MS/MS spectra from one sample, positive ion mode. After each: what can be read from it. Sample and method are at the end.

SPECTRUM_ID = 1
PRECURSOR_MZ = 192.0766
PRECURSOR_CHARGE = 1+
- <87.044, 3>
- <106.065, 11> "C7H8N+ (loss of C2H2N2O2)"
- <107.074, 4>
- <120.045, 3>
- <121.076, 7> "C7H9N2+ (loss of C2HNO2)"
- <124.076, 3>
- <132.044, 4> "C8H6NO+ (loss of CH4N2O)"
- <134.047, 18>
- <135.044, 12> "C8H7O2+ (loss of CH3N3)"
- <142.978, 4>
- <146.026, 6>
- <147.055, 28> "C8H7N2O+ (loss of CH3NO)"
- <147.092, 9>
- <149.071, 100> "C8H9N2O+ (loss of HNCO)"
- <150.075, 10>
- <170.914, 7>
- <170.973, 6>
- <175.050, 50> "C9H7N2O2+ (loss of NH3)"
- <175.086, 5>
- <176.055, 5>
- <188.924, 26>
- <192.077, 70> "C9H10N3O2+ precursor"
END
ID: Ion formula C9H10N3O2+; adduct and structure open. tR 0.7 min.

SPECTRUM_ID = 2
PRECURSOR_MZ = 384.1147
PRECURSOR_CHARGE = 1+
- <136.062, 12>
- <162.077, 10>
- <188.056, 6>
- <192.051, 5>
- <206.070, 6> "C13H8N3+"
- <234.062, 10>
- <252.036, 3>
- <252.048, 4>
- <252.072, 100>
- <253.076, 12>
- <384.115, 12> "C14H18N5O8+ precursor"
END
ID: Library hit: S-N6-succinyladenosine; C14H17N5O8; [M+H]+; O=C(O)CC(Nc1ncnc2c1ncn2C1OC(CO)C(O)C1O)C(=O)O. Compound class: Nucleosides, nucleotides, and analogues / Purine nucleosides. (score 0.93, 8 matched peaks). tR 0.6 min.

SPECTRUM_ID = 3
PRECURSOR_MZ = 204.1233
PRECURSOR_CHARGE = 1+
- <85.029, 100> "C4H5O2+"
- <86.033, 6>
- <91.056, 4>
- <102.039, 5>
- <102.056, 4> "C4H8NO2+"
- <103.040, 5> "C4H7O3+"
- <114.093, 3>
- <116.107, 7> "C6H14NO+ (loss of C3H4O3)"
- <121.077, 4>
- <138.055, 6> "C7H8NO2+ (loss of C2H10O2)"
- <144.104, 5>
- <145.050, 20> "C6H9O4+ (loss of C3H9N)"
- <147.081, 5>
- <149.071, 25>
- <162.068, 5>
- <171.065, 4>
- <181.982, 6>
- <187.053, 4>
- <188.048, 4>
- <188.085, 5>
- <199.990, 18>
- <204.123, 47> "C9H18NO4+ precursor"
END
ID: Ion formula C9H18NO4+; adduct and structure open. tR 0.6 min.

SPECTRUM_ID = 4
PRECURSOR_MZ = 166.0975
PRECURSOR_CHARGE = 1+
- <106.065, 4>
- <120.081, 50>
- <121.076, 11> "C7H9N2+ (loss of CH3NO)"
- <121.084, 5>
- <123.092, 4> "C7H11N2+ (loss of HNCO)"
- <124.076, 8> "C7H10NO+ (loss of CH2N2)"
- <130.982, 5>
- <144.997, 9>
- <149.071, 100> "C8H9N2O+ (loss of NH3)"
- <150.074, 11>
- <166.097, 6> "C8H12N3O+ precursor"
END
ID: Likely formula C8H11N3O ([M+H]+, ion C8H12N3O+). tR 0.5 min.
Possible structures for C8H11N3O [M+H]+ (probability): (3-amino-4-methylphenyl)urea, Cc1ccc(NC(N)=O)cc1N 25%; (5-amino-2-methylphenyl)urea, Cc1ccc(N)cc1NC(N)=O 11%; (3-amino-2-methylphenyl)urea, Cc1c(N)cccc1NC(N)=O 3%; none of these 61%

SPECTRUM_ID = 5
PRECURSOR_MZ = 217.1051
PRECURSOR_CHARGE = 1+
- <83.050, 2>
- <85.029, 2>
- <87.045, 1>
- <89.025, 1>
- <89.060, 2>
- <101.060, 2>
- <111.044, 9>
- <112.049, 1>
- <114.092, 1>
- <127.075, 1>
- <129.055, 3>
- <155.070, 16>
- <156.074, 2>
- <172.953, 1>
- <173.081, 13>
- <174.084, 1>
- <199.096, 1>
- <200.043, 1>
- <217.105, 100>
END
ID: Unassigned. tR 0.6 min.

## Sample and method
Species: Homo sapiens
Acquired on: Q Exactive
Preparation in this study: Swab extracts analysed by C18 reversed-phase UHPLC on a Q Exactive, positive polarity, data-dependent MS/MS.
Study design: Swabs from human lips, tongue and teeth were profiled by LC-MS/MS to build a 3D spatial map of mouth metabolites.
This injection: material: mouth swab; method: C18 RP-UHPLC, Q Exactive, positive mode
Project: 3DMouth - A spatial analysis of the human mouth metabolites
Keywords: Human, Swab, Mouth, Teeth
Repository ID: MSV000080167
